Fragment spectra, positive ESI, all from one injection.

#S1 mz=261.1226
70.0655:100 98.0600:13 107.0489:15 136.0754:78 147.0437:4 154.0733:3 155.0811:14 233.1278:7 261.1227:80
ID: Level 2: cyclo(tyrosyl-prolyl) | C14H16N2O3 | [M+H]+ | c1cc(O)ccc1CC1NC(=O)C2CCCN2C1=O. Eluted at 6.3 min.
Peaks: 70.0655 C4H8N+ pyrrolinium (proline/pyrrolidine immonium); 98.0600 C5H8NO+ (loss of C9H9NO2); 107.0489 C7H7O+ hydroxybenzyl; 136.0754 C8H10NO+ tyrosine immonium; 147.0437 C9H7O2+ (loss of C5H10N2O); 155.0811 C7H11N2O2+ (piece *C1NC(=O)C2CCCN2C1=O); 233.1278 C13H17N2O2+ (loss of CO); 261.1227 C14H17N2O3+ (precursor)

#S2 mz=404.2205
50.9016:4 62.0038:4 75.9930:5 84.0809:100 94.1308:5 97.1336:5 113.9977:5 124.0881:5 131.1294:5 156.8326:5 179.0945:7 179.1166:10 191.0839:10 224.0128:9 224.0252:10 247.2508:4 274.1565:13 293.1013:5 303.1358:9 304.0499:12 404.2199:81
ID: No confident match or formula. Eluted at 6.3 min.

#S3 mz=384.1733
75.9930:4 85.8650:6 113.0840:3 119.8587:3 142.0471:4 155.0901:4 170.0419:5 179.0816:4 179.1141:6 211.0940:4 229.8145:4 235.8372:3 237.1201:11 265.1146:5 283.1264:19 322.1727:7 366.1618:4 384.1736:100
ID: Composition C15H27N3NaO7+; not identified further. Eluted at 6.3 min.
Peaks: 142.0471 C4H9NNaO3+; 170.0419 C5H9NNaO4+; 179.0816 C9H11N2O2+; 179.1141 C8H16N2NaO+; 211.0940 C9H16NaO4+ (loss of C6H11N3O3); 237.1201 C10H18N2NaO3+ (loss of C5H9NO4); 265.1146 C11H18N2NaO4+ (loss of C4H9NO3); 283.1264 C11H20N2NaO5+ (loss of C4H7NO2); 322.1727 C14H25N3NaO4+ (loss of CH2O3); 366.1618 C15H25N3NaO6+ (loss of H2O); 384.1736 C15H27N3NaO7+ (precursor)

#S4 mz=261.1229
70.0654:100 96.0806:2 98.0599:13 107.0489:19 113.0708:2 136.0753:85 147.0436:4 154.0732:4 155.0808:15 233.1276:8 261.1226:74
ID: Level 2: cyclo(tyrosyl-prolyl) | C14H16N2O3 | [M+H]+ | O=C1NC(Cc2ccc(O)cc2)C(=O)N2CCCC12. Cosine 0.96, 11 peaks. Eluted at 6.4 min.
Peaks: 70.0654 C4H8N+ pyrrolinium (proline/pyrrolidine immonium); 98.0599 C5H8NO+ (loss of C9H9NO2); 107.0489 C7H7O+ hydroxybenzyl; 113.0708 C5H9N2O+ (loss of C9H8O2); 136.0753 C8H10NO+ tyrosine immonium; 147.0436 C9H7O2+ (loss of C5H10N2O); 155.0808 C7H11N2O2+ (piece *C1NC(=O)C2CCCN2C1=O); 233.1276 C13H17N2O2+ (loss of CO); 261.1226 C14H17N2O3+ (precursor)

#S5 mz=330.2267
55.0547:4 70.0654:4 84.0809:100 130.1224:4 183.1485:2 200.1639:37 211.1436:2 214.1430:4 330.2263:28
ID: Composition C17H32NO5+; not identified further. Eluted at 6.3 min.
Peaks: 55.0547 C4H7+; 84.0809 C5H10N+; 130.1224 C7H16NO+; 200.1639 C11H22NO2+ (loss of C6H10O3); 214.1430 C11H20NO3+ (loss of C6H12O2); 330.2263 C17H32NO5+ (precursor)

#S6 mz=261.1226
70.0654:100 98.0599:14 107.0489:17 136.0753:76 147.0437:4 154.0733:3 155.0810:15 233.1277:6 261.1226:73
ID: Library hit: cyclo(tyrosyl-prolyl); C14H16N2O3; [M+H]+; N12CCCC1C(=O)NC(Cc1ccc(O)cc1)C2=O. Eluted at 6.3 min.
Peaks: 70.0654 C4H8N+ pyrrolinium (proline/pyrrolidine immonium); 98.0599 C5H8NO+ (loss of C9H9NO2); 107.0489 C7H7O+ hydroxybenzyl; 136.0753 C8H10NO+ tyrosine immonium; 147.0437 C9H7O2+ (loss of C5H10N2O); 155.0810 C7H11N2O2+ (piece *C1NC(=O)C2CCCN2C1=O); 233.1277 C13H17N2O2+ (loss of CO); 261.1226 C14H17N2O3+ (precursor)

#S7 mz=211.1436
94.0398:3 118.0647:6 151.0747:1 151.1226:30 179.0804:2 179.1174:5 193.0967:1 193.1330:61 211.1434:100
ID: Composition C11H19N2O2+; not identified further. Eluted at 6.4 min.
Peaks: 118.0647 C8H8N+ (loss of C3H11NO2); 151.1226 C9H15N2+ (loss of C2H4O2); 179.1174 C10H15N2O+ (loss of CH4O); 193.1330 C11H17N2O+ (loss of H2O); 211.1434 C11H19N2O2+ (precursor)

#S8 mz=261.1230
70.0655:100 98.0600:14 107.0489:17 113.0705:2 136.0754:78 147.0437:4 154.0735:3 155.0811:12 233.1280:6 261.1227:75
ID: cyclo(tyrosyl-prolyl), C14H16N2O3, [M+H]+, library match (level 2). SMILES O=C1NC(Cc2ccc(O)cc2)C(=O)N2CCCC12. Eluted at 6.3 min.
Peaks: 70.0655 C4H8N+ pyrrolinium (proline/pyrrolidine immonium); 98.0600 C5H8NO+ (loss of C9H9NO2); 107.0489 C7H7O+ hydroxybenzyl; 113.0705 C5H9N2O+ (loss of C9H8O2); 136.0754 C8H10NO+ tyrosine immonium; 147.0437 C9H7O2+ (loss of C5H10N2O); 155.0811 C7H11N2O2+ (piece *C1NC(=O)C2CCCN2C1=O); 233.1280 C13H17N2O2+ (loss of CO); 261.1227 C14H17N2O3+ (precursor)

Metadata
Run type: pooled QC
Method: positive ionization, MS/MS, C18 HPLC-HRMS
Dataset: Comparative metabolomics with Metaboseek reveals functions of peroxisomal alpha-oxidation in C. elegans
Keywords: metabolomics, C. elegans, alpha-oxidation, beta-oxidation, peroxisome, comparative
Repository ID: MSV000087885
